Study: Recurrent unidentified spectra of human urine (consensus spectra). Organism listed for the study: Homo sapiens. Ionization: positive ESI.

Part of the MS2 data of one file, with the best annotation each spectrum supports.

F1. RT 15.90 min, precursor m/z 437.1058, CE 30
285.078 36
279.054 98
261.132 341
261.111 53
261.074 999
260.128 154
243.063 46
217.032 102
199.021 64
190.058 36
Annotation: Ion C18H22NaO11+, likely [M+Na]+ of C18H22O11; structure open. Estimated probability 0.95.
Assigned peaks: 199.021 = C6H8NaO6+ | 217.032 = C6H10NaO7+ | 243.063 = C12H12NaO4+ | 261.074 = C12H14NaO5+ | 261.111 = C13H18NaO4+

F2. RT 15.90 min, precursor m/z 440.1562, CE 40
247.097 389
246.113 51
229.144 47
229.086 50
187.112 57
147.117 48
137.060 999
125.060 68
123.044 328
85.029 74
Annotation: Ion C20H26NO10+, likely [M+NH4]+ of C20H22O10; structure open. Estimated probability 0.96.
Assigned peaks: 85.029 = C4H5O2+ | 123.044 = C7H7O2+ | 125.060 = C7H9O2+ | 137.060 = C8H9O2+ | 147.117 = C11H15+ | 187.112 = C13H15O+ | 229.086 = C14H13O3+ | 229.144 = C12H21O4+ | 246.113 = C14H16NO3+ | 247.097 = C14H15O4+

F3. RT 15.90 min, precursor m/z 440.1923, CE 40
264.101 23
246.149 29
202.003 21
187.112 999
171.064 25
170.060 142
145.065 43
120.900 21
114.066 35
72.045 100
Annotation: The ion is C21H30NO9+. Likely class: Organooxygen compounds. Estimated probability 0.93.
Assigned peaks: 72.045 = C3H6NO+ | 145.065 = C10H9O+ | 170.060 = C11H8NO+ | 187.112 = C13H15O+

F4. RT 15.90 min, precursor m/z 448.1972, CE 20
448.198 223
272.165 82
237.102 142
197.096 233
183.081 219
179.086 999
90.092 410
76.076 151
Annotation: Formula only (level 4): ion C23H30NO8+; adduct uncertain.
Assigned peaks: 179.086 = C14H11+ | 183.081 = C13H11O+ | 197.096 = C14H13O+ | 272.165 = C17H22NO2+ | 448.198 = precursor

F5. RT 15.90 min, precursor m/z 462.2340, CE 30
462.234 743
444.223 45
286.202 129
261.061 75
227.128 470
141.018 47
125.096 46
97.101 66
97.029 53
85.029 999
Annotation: The ion is C21H36NO10+. Estimated probability 0.99.
Assigned peaks: 85.029 = C4H5O2+ | 97.029 = C5H5O2+ | 97.101 = C7H13+ | 125.096 = C8H13O+ | 141.018 = C6H5O4+ | 227.128 = C12H19O4+ | 261.061 = C10H13O8+ | 286.202 = C15H28NO4+ | 444.223 = C21H34NO9+ (H2O lost) | 462.234 = precursor

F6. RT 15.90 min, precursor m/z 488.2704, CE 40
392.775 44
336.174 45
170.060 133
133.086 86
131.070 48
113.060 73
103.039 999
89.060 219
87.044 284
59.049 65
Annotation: Ion C20H42NO12+, likely [M+NH4]+ of C20H38O12; structure open. Likely class: Carboxylic acids and derivatives. Estimated probability 0.93.
Assigned peaks: 59.049 = C3H7O+ | 87.044 = C4H7O2+ | 89.060 = C4H9O2+ | 103.039 = C4H7O3+ | 113.060 = C6H9O2+ | 131.070 = C6H11O3+ | 133.086 = C6H13O3+ | 170.060 = C11H8NO+
Structure candidates for C20H38O12 [M+NH4]+, most likely first: COC(=O)CCOCCOCCOCCOCCOCCOCCOCCOCC(=O)O 0.24 | CC(=O)OCCOCCOCCOCCOCCOCCOCCOCCOCC(=O)O 0.17 | O=CCOCCOCCOCCOCCOCCOCCOCCOCCOCC(=O)O (in silico) 0.03 | other 0.56

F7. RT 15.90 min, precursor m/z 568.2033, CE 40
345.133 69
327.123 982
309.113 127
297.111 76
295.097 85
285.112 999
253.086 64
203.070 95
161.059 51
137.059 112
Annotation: Ion C26H34NO13+, likely [M+NH4]+ of C26H30O13; structure open. Estimated probability 0.97.
Assigned peaks: 137.059 = C8H9O2+ | 161.059 = C10H9O2+ | 203.070 = C12H11O3+ | 253.086 = C16H13O3+ | 285.112 = C17H17O4+ | 295.097 = C18H15O4+ | 309.113 = C19H17O4+ | 327.123 = C19H19O5+ | 345.133 = C19H21O6+

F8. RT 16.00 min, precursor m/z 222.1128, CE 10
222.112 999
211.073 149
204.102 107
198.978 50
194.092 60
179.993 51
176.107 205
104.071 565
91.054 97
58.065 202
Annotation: Ion C12H16NO3+, likely [M+H]+ of C12H15NO3; structure open. Estimated probability 0.95.
Assigned peaks: 58.065 = C3H8N+ | 91.054 = C7H7+ | 104.071 = C4H10NO2+ | 176.107 = C11H14NO+ (CH2O2 lost) | 204.102 = C12H14NO2+ (H2O lost) | 222.112 = precursor

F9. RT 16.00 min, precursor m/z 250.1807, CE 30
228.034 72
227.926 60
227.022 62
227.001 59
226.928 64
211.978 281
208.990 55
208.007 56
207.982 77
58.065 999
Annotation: Ion C15H24NO2+, likely [M+H]+ of C15H23NO2; structure open. Estimated probability 0.91.
Assigned peaks: 58.065 = C3H8N+
Structure candidates for C15H23NO2 [M+H]+, most likely first: N,O-Desmethyltramadol, CN(C)CC1CCCCC1(O)c1cccc(O)c1 0.37 | COc1cccc(C2(O)CCCC2CN(C)C)c1 0.04 | other 0.59

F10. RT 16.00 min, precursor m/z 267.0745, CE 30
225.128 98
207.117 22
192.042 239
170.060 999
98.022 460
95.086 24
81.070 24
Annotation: Ion C13H12N2NaO3+, likely [M+Na]+ of C13H12N2O3; structure open. Estimated probability 0.99.
Assigned peaks: 98.022 = C2H5NNaO2+ | 170.060 = C11H8NO+ (C2H4NNaO2 lost) | 192.042 = C11H7NNaO+ (C2H5NO2 lost)
Structure candidates for C13H12N2O3 [M+Na]+, most likely first: Indolyl-3-acryloylglycine, O=C(O)CNC(=O)C=Cc1c[nH]c2ccccc12 0.29 | 2-[3-(1H-indol-2-yl)prop-2-enoylamino]acetic acid, O=C(O)CNC(=O)C=Cc1cc2ccccc2[nH]1 0.14 | other 0.57

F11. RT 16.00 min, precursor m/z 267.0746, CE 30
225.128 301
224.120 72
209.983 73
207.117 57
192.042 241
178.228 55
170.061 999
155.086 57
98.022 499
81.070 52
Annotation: Ion C13H12N2NaO3+, likely [M+Na]+ of C13H12N2O3; structure open. Estimated probability 0.95.
Assigned peaks: 81.070 = C6H9+ | 98.022 = C2H5NNaO2+ | 155.086 = C12H11+ | 170.061 = C11H8NO+ (C2H4NNaO2 lost) | 192.042 = C11H7NNaO+ (C2H5NO2 lost)
Structure candidates for C13H12N2O3 [M+Na]+, most likely first: Indolyl-3-acryloylglycine, O=C(O)CNC(=O)C=Cc1c[nH]c2ccccc12 0.29 | 2-[3-(1H-indol-2-yl)prop-2-enoylamino]acetic acid, O=C(O)CNC(=O)C=Cc1cc2ccccc2[nH]1 0.14 | other 0.57

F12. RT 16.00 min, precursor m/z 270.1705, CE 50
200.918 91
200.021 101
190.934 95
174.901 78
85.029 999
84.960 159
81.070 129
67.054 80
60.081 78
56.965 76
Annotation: The ion is C14H24NO4+. Likely class: Fatty Acyls. Estimated probability 0.97.
Assigned peaks: 60.081 = C3H10N+ | 67.054 = C5H7+ | 81.070 = C6H9+ | 85.029 = C4H5O2+

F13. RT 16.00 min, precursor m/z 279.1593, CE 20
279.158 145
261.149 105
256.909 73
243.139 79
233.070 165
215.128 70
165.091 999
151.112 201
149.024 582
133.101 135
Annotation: The ion is C16H23O4+. Estimated probability 1.00.
Assigned peaks: 133.101 = C10H13+ | 149.024 = C8H5O3+ | 151.112 = C10H15O+ | 165.091 = C10H13O2+ | 215.128 = C11H19O4+ (C5H4 lost) | 243.139 = C16H19O2+ (2 H2O lost) | 261.149 = C16H21O3+ (H2O lost) | 279.158 = precursor

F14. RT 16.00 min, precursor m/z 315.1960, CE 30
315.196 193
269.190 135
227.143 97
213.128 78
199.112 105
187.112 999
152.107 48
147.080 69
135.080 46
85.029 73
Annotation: Ion C20H27O3+, likely [M+H]+ of C20H26O3; structure open. Likely class: Prenol lipids. Estimated probability 0.90.
Assigned peaks: 85.029 = C4H5O2+ | 135.080 = C9H11O+ | 147.080 = C10H11O+ | 187.112 = C13H15O+ | 199.112 = C14H15O+ | 213.128 = C15H17O+ | 227.143 = C16H19O+ (C4H8O2 lost) | 269.190 = C19H25O+ (CH2O2 lost) | 315.196 = precursor
Structure candidates for C20H26O3 [M+H]+, most likely first: CC(C)c1ccc2c(c1)C(=O)CC1C(C)(C(=O)O)CCCC21C 0.33 | CC(C)c1ccc2c(c1)C(=O)CC1C(C)(OC=O)CCCC21C 0.04 | other 0.63

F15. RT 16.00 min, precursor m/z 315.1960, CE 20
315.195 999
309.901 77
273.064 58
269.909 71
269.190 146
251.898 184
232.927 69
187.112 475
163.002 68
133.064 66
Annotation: Ion C20H27O3+, likely [M+H]+ of C20H26O3; structure open. Likely class: Prenol lipids. Estimated probability 0.91.
Assigned peaks: 133.064 = C9H9O+ | 187.112 = C13H15O+ | 269.190 = C19H25O+ (CH2O2 lost) | 315.195 = precursor
Structure candidates for C20H26O3 [M+H]+, most likely first: CC(C)c1ccc2c(c1)C(=O)CC1C(C)(C(=O)O)CCCC21C 0.33 | CC(C)c1ccc2c(c1)C(=O)CC1C(C)(OC=O)CCCC21C 0.04 | other 0.63

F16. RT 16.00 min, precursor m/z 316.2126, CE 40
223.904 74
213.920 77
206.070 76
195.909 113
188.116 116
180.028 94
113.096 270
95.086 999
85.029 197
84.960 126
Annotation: The ion is C16H30NO5+. Estimated probability 0.98.
Assigned peaks: 85.029 = C4H5O2+ | 95.086 = C7H11+ | 113.096 = C7H13O+

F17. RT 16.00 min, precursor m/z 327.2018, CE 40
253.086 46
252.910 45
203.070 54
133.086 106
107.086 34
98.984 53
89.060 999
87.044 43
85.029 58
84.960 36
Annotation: heptaethylene glycol, OCCOCCOCCOCCOCCOCCOCCO; C14H30O8, [M+H]+. No standard was run. Estimated probability 0.96.
Assigned peaks: 85.029 = C4H5O2+ | 87.044 = C4H7O2+ | 89.060 = C4H9O2+ from *CCOCCO | 133.086 = C6H13O3+ from *CCOCCOCCO
Structure candidates for C14H30O8 [M+H]+, most likely first: heptaethylene glycol, OCCOCCOCCOCCOCCOCCOCCO 0.96 | other 0.04

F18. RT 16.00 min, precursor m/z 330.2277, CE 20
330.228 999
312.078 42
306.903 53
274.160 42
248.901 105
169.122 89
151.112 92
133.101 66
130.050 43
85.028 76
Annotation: [M+H]+ of CAR 10:1;O, C17H31NO5 (rule-based lipid annotation).
Assigned peaks: 85.028 = C4H5O2+ | 130.050 = C5H8NO3+ | 133.101 = C10H13+ | 151.112 = C10H15O+ | 169.122 = C10H17O2+ | 330.228 = precursor

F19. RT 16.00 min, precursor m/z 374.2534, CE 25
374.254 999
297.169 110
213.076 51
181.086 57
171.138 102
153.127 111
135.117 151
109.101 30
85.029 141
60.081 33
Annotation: acylcarnitine; CAR 12:1;O2; C19H35NO6; [M+H]+. Only the carbons, unsaturation and extra oxygens of the chain are known.
Assigned peaks: 60.081 = C3H10N+ | 85.029 = C4H5O2+ | 109.101 = C8H13+ | 135.117 = C10H15+ | 153.127 = C10H17O+ | 171.138 = C10H19O2+ | 181.086 = C10H13O3+ | 297.169 = C16H25O5+ (C3H11NO lost) | 374.254 = precursor

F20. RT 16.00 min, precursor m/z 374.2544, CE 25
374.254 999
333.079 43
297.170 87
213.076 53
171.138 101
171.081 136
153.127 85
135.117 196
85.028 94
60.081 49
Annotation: acylcarnitine; CAR 12:1;O2; C19H35NO6; [M+H]+. Only the carbons, unsaturation and extra oxygens of the chain are known.
Assigned peaks: 60.081 = C3H10N+ | 85.028 = C4H5O2+ | 135.117 = C10H15+ | 153.127 = C10H17O+ | 171.081 = C12H11O+ | 171.138 = C10H19O2+ | 297.170 = C16H25O5+ (C3H11NO lost) | 374.254 = precursor

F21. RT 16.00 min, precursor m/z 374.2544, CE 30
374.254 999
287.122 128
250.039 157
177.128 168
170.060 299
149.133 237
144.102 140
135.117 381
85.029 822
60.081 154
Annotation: acylcarnitine; CAR 12:1;O2; C19H35NO6; [M+H]+.
Assigned peaks: 60.081 = C3H10N+ | 85.029 = C4H5O2+ | 135.117 = C10H15+ | 144.102 = C7H14NO2+ | 149.133 = C11H17+ | 170.060 = C11H8NO+ | 177.128 = C12H17O+ | 374.254 = precursor

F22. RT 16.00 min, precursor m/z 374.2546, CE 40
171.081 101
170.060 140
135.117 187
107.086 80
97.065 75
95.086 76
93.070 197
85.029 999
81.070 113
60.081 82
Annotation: Lipid: CAR 12:1;O2 (C19H35NO6, [M+H]+). Only the carbons, unsaturation and extra oxygens of the chain are known.
Assigned peaks: 60.081 = C3H10N+ | 81.070 = C6H9+ | 85.029 = C4H5O2+ | 93.070 = C7H9+ | 95.086 = C7H11+ | 97.065 = C6H9O+ | 107.086 = C8H11+ | 135.117 = C10H15+ | 170.060 = C11H8NO+ | 171.081 = C12H11O+

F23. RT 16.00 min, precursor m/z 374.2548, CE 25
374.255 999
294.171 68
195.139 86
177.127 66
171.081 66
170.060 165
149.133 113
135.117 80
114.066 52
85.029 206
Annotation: [M+H]+ of CAR 12:1;O2, C19H35NO6 (rule-based lipid annotation).
Assigned peaks: 85.029 = C4H5O2+ | 135.117 = C10H15+ | 149.133 = C11H17+ | 170.060 = C11H8NO+ | 171.081 = C12H11O+ | 177.127 = C12H17O+ | 195.139 = C12H19O2+ | 294.171 = C16H24NO4+ (C3H12O2 lost) | 374.255 = precursor

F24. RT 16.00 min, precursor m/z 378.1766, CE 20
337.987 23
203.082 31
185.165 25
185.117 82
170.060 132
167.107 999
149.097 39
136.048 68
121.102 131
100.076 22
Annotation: Ion C16H28NO9+, likely [M+NH4]+ of C16H24O9; structure open. Estimated probability 0.98.
Assigned peaks: 121.102 = C9H13+ | 167.107 = C10H15O2+ | 170.060 = C11H8NO+ | 185.117 = C10H17O3+

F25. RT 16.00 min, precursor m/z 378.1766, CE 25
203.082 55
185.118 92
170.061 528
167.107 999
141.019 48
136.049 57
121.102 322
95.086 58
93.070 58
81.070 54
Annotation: The ion is C16H28NO9+. Estimated probability 0.99.
Assigned peaks: 81.070 = C6H9+ | 93.070 = C7H9+ | 95.086 = C7H11+ | 121.102 = C9H13+ | 141.019 = C6H5O4+ | 167.107 = C10H15O2+ | 170.061 = C11H8NO+ | 185.118 = C10H17O3+

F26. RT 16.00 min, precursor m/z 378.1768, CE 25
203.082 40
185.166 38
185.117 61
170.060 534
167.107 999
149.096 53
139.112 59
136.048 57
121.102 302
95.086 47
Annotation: The ion is C16H28NO9+. Estimated probability 0.99.
Assigned peaks: 95.086 = C7H11+ | 121.102 = C9H13+ | 139.112 = C9H15O+ | 149.096 = C10H13O+ | 167.107 = C10H15O2+ | 170.060 = C11H8NO+ | 185.117 = C10H17O3+

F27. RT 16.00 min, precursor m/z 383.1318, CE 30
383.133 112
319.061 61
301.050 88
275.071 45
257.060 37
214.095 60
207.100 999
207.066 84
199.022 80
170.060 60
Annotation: Ion C16H24NaO9+, likely [M+Na]+ of C16H24O9; structure open. Estimated probability 0.93.
Assigned peaks: 199.022 = C6H8NaO6+ | 207.066 = C11H11O4+ | 207.100 = C10H16NaO3+ | 383.133 = precursor
Structure candidates for C16H24O9 [M+Na]+, most likely first: CC(=CC1C(C(=O)OC2OC(C(=O)O)C(O)C(O)C2O)C1(C)C)CO 0.11 | other 0.89

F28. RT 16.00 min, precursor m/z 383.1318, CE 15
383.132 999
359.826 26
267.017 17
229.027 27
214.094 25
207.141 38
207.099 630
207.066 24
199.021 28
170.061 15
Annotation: Ion C16H24NaO9+, likely [M+Na]+ of C16H24O9; structure open. Estimated probability 0.97.
Assigned peaks: 199.021 = C6H8NaO6+ | 207.099 = C10H16NaO3+ | 383.132 = precursor
Structure candidates for C16H24O9 [M+Na]+, most likely first: CC(=CC1C(C(=O)OC2OC(C(=O)O)C(O)C(O)C2O)C1(C)C)CO 0.12 | other 0.88

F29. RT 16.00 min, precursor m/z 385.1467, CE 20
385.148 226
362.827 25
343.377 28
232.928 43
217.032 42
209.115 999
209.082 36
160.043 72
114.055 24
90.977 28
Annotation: Ion C16H26NaO9+, likely [M+Na]+ of C16H26O9; structure open. Estimated probability 0.95.
Assigned peaks: 209.115 = C10H18NaO3+ | 217.032 = C6H10NaO7+ | 385.148 = precursor

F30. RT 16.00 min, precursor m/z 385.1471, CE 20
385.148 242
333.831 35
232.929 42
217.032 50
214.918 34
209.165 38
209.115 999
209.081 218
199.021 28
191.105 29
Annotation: Ion C16H26NaO9+, likely [M+Na]+ of C16H26O9; structure open. Estimated probability 0.94.
Assigned peaks: 209.081 = C11H13O4+ | 209.115 = C10H18NaO3+ | 217.032 = C6H10NaO7+ | 385.148 = precursor

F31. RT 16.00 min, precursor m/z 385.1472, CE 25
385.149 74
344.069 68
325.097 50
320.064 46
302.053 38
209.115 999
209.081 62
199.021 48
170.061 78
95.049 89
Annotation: Ion C16H26NaO9+, likely [M+Na]+ of C16H26O9; structure open. Estimated probability 0.92.
Assigned peaks: 95.049 = C6H7O+ | 199.021 = C6H8NaO6+ | 209.081 = C11H13O4+ | 209.115 = C10H18NaO3+ | 385.149 = precursor

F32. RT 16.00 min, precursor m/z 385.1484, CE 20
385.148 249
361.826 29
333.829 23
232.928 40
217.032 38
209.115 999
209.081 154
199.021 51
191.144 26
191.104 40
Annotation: Ion C16H26NaO9+, likely [M+Na]+ of C16H26O9; structure open. Estimated probability 0.95.
Assigned peaks: 191.104 = C10H16NaO2+ | 199.021 = C6H8NaO6+ | 209.081 = C11H13O4+ | 209.115 = C10H18NaO3+ | 385.148 = precursor

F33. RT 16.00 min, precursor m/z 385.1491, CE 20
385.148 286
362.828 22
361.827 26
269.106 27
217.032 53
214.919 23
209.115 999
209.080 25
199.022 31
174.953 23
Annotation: Ion C16H26NaO9+, likely [M+Na]+ of C16H26O9; structure open. Estimated probability 0.96.
Assigned peaks: 209.115 = C10H18NaO3+ | 217.032 = C6H10NaO7+ | 385.148 = precursor

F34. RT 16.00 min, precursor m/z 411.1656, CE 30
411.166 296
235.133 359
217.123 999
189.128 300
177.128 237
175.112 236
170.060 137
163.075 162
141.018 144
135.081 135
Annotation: The ion is C20H27O9+. Estimated probability 0.99.
Assigned peaks: 135.081 = C9H11O+ | 141.018 = C6H5O4+ | 163.075 = C10H11O2+ | 175.112 = C12H15O+ | 177.128 = C12H17O+ | 189.128 = C13H17O+ | 217.123 = C14H17O2+ | 235.133 = C14H19O3+ | 411.166 = precursor

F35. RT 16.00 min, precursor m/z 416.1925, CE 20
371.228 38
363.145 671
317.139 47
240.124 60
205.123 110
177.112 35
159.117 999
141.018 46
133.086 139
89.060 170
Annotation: Ion C19H30NO9+, likely [M+NH4]+ of C19H26O9; structure open. Estimated probability 0.94.
Assigned peaks: 89.060 = C4H9O2+ | 133.086 = C6H13O3+ | 141.018 = C6H5O4+ | 159.117 = C12H15+ | 205.123 = C13H17O2+ | 240.124 = C12H18NO4+ | 317.139 = C18H21O5+ (CH9NO4 lost) | 363.145 = C19H23O7+ (2 H2O + NH3 lost)

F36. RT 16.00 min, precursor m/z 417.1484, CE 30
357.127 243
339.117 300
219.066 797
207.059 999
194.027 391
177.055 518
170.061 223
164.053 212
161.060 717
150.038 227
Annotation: Ion C21H25N2O5S+, likely [M+H]+ of C21H24N2O5S; structure open. Likely class: Benzothiazepines. Estimated probability 0.96.
Assigned peaks: 150.038 = C8H8NS+ | 161.060 = C10H9O2+ | 164.053 = C9H10NS+ | 170.061 = C11H8NO+ | 177.055 = C10H9O3+ | 194.027 = C9H8NO2S+ | 207.059 = C10H11N2OS+ | 219.066 = C12H11O4+ | 339.117 = C19H19N2O2S+ (C2H6O3 lost) | 357.127 = C19H21N2O3S+ (C2H4O2 lost)

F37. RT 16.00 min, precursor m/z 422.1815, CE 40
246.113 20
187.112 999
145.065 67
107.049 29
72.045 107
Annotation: Precursor ion composition C21H28NO8+; no structure assigned.
Assigned peaks: 145.065 = C10H9O+ | 187.112 = C13H15O+

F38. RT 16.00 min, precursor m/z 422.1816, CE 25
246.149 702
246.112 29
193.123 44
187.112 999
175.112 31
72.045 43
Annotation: The ion is best explained as C21H28NO8+.
Assigned peaks: 187.112 = C13H15O+ | 193.123 = C12H17O2+ | 246.149 = C15H20NO2+
